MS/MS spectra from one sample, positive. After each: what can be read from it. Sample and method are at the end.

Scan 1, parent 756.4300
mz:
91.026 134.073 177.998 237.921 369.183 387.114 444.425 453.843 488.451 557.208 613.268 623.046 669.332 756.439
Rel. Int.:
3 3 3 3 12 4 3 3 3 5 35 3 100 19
No confident match or formula. It comes off at 8.2 min.

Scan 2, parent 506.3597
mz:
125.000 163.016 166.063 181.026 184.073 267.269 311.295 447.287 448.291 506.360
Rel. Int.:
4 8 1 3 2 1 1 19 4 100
Lipid LPC O-18:2 (C26H52NO6P, [M+H]+), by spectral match. It comes off at 9.1 min.
Fragment ions: 125.000 C2H6O4P+ | 163.016 C5H8O4P+ | 181.026 C5H10O5P+ | 184.073 C5H15NO4P+ | 447.287 C23H44O6P+ (C3H9N lost) | 506.360 C26H53NO6P+ (precursor)

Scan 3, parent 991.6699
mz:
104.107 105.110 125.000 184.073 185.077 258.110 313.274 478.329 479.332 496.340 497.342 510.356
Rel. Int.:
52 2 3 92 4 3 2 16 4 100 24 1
The ion is C48H101N2O14P2+. It comes off at 7.5 min.
Fragment ions: 104.107 C5H14NO+ | 184.073 C5H15NO4P+

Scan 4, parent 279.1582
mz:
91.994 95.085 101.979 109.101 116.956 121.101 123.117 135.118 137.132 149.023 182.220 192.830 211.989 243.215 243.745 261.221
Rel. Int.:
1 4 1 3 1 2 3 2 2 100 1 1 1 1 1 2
[M+H]+ of Dibutyl phthalate (C16H22O4); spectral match. CCCCOC(=O)c1ccccc1C(=O)OCCCC Regioisomers cannot be ruled out by MS2. It comes off at 8.3 min.
Fragment ions: 95.085 C7H11+ | 109.101 C8H13+ | 121.101 C9H13+ | 123.117 C9H15+ | 135.118 C10H15+ | 137.132 C10H17+ | 149.023 C8H5O3+

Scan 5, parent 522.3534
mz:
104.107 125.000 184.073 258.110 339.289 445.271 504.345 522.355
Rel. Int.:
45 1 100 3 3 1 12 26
LPC 18:1, C26H52NO7P, [M+H]+; lysophosphatidylcholine by its class-specific fragments. It comes off at 7.9 min.
Fragment ions: 104.107 C5H14NO+ | 184.073 C5H15NO4P+ | 504.345 C26H51NO6P+ (H2O lost) | 522.355 C26H53NO7P+ (precursor)

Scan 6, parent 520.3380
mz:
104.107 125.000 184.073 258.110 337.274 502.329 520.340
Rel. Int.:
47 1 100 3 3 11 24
LPC 18:2, C26H50NO7P, [M+H]+; lysophosphatidylcholine by its class-specific fragments. Double-bond position and branching are not determined. It comes off at 6.9 min.
Fragment ions: 104.107 C5H14NO+ | 184.073 C5H15NO4P+ | 502.329 C26H49NO6P+ (H2O lost) | 520.340 C26H51NO7P+ (precursor)

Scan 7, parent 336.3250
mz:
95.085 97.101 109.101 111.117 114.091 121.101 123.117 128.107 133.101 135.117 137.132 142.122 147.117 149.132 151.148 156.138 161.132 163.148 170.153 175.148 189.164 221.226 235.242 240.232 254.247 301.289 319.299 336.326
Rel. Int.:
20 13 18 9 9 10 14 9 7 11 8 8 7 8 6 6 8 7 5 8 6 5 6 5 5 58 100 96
The ion is C22H42NO+. It comes off at 7.7 min.
Fragment ions: 95.085 C7H11+ | 97.101 C7H13+ | 109.101 C8H13+ | 111.117 C8H15+ | 114.091 C6H12NO+ | 121.101 C9H13+ | 123.117 C9H15+ | 128.107 C7H14NO+ | 133.101 C10H13+ | 135.117 C10H15+ | 137.132 C10H17+ | 142.122 C8H16NO+ | 147.117 C11H15+ | 149.132 C11H17+ | 151.148 C11H19+ | 156.138 C9H18NO+ | 161.132 C12H17+ | 163.148 C12H19+ | 170.153 C10H20NO+ | 175.148 C13H19+ | 221.226 C16H29+ | 235.242 C17H31+ | 240.232 C15H30NO+ (C7H12 lost) | 254.247 C16H32NO+ (C6H10 lost) | 301.289 C22H37+ (H2O + NH3 lost) | 319.299 C22H39O+ (NH3 lost) | 336.326 C22H42NO+ (precursor)

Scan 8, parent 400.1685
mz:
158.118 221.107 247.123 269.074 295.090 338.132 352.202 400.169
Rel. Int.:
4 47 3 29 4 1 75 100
C21H25N3O3S, seen as [M+H]+. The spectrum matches Quetiapine Sulfoxide, O=S1c2ccccc2N=C(N2CCN(CCOCCO)CC2)c2ccccc21 (MSI level 2). It comes off at 2.9 min.
Fragment ions: 158.118 C8H16NO2+ | 221.107 C15H13N2+ | 247.123 C17H15N2+ | 269.074 C15H13N2OS+ | 295.090 C17H15N2OS+ | 352.202 C21H26N3O2+ (OS lost) | 400.169 C21H26N3O3S+ (precursor)

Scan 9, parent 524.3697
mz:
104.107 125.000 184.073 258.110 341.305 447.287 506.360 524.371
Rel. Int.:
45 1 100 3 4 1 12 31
[M+H]+ of LPC 18:0, C26H54NO7P (rule-based lipid annotation). It comes off at 9.0 min.
Fragment ions: 104.107 C5H14NO+ | 184.073 C5H15NO4P+ | 506.360 C26H53NO6P+ (H2O lost) | 524.371 C26H55NO7P+ (precursor)

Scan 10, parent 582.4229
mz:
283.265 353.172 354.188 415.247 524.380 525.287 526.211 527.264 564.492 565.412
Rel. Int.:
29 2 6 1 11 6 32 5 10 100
Unknown. It comes off at 9.2 min.

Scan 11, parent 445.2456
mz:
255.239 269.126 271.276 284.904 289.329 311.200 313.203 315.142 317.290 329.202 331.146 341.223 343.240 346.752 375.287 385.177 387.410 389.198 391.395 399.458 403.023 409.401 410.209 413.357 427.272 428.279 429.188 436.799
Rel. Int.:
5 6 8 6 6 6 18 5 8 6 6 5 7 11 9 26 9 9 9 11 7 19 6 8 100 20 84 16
Not annotated. It comes off at 3.9 min.

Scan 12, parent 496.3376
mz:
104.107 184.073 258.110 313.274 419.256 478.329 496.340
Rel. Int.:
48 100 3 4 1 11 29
lysophosphatidylcholine; LPC 16:0; C24H50NO7P; [M+H]+. It comes off at 7.6 min.
Fragment ions: 104.107 C5H14NO+ | 184.073 C5H15NO4P+ | 478.329 C24H49NO6P+ (H2O lost) | 496.340 C24H51NO7P+ (precursor)

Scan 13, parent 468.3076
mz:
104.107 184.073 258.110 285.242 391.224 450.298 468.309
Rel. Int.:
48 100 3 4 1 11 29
Fragments are those of a lysophosphatidylcholine. Mass fits LPC 14:0, C22H46NO7P, as [M+H]+. It comes off at 6.2 min.
Fragment ions: 104.107 C5H14NO+ | 184.073 C5H15NO4P+ | 285.242 C17H33O3+ | 450.298 C22H45NO6P+ (H2O lost) | 468.309 C22H47NO7P+ (precursor)

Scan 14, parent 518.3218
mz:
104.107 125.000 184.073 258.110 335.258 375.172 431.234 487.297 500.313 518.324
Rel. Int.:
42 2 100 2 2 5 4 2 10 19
lysophosphatidylcholine; LPC 18:3; C26H48NO7P; [M+H]+. It comes off at 6.1 min.
Fragment ions: 104.107 C5H14NO+ | 184.073 C5H15NO4P+ | 500.313 C26H47NO6P+ (H2O lost) | 518.324 C26H49NO7P+ (precursor)

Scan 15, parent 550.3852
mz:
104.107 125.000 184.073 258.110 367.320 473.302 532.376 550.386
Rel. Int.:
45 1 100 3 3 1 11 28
[M+H]+ of LPC 20:1, C28H56NO7P (rule-based lipid annotation). It comes off at 9.3 min.
Fragment ions: 104.107 C5H14NO+ | 184.073 C5H15NO4P+ | 532.376 C28H55NO6P+ (H2O lost) | 550.386 C28H57NO7P+ (precursor)

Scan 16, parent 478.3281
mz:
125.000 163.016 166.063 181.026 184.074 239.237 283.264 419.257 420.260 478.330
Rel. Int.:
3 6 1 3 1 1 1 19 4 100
The ion is C24H49NO6P+. It comes off at 7.5 min.
Fragment ions: 125.000 C2H6O4P+ | 163.016 C5H8O4P+ | 181.026 C5H10O5P+ | 184.074 C5H15NO4P+ | 419.257 C21H40O6P+ (C3H9N lost) | 478.330 C24H49NO6P+ (precursor)

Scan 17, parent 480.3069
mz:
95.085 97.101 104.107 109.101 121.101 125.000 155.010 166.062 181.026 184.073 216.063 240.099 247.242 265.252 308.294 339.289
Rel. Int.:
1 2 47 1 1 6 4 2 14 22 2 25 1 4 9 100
The ion is C23H47NO7P+. It comes off at 8.0 min.
Fragment ions: 104.107 C5H14NO+ | 125.000 C2H6O4P+ | 155.010 C3H8O5P+ | 181.026 C5H10O5P+ | 184.073 C5H15NO4P+ | 240.099 C8H19NO5P+ | 265.252 C18H33O+ | 308.294 C20H38NO+ | 339.289 C21H39O3+

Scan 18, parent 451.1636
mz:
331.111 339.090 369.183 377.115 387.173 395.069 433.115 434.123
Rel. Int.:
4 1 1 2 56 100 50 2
No annotation. It comes off at 4.1 min.

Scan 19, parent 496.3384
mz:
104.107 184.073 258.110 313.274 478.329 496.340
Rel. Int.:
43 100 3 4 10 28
[M+H]+ of LPC 16:0, C24H50NO7P (rule-based lipid annotation). It comes off at 8.3 min.
Fragment ions: 104.107 C5H14NO+ | 184.073 C5H15NO4P+ | 478.329 C24H49NO6P+ (H2O lost) | 496.340 C24H51NO7P+ (precursor)

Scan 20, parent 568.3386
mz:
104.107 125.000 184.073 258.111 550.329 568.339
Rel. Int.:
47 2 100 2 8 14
Fragments are those of a lysophosphatidylcholine. Mass fits LPC 22:6, C30H50NO7P, as [M+H]+. It comes off at 6.6 min.
Fragment ions: 104.107 C5H14NO+ | 184.073 C5H15NO4P+ | 550.329 C30H49NO6P+ (H2O lost) | 568.339 C30H51NO7P+ (precursor)

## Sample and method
Instrument: LTQ Velos ETD
Sample: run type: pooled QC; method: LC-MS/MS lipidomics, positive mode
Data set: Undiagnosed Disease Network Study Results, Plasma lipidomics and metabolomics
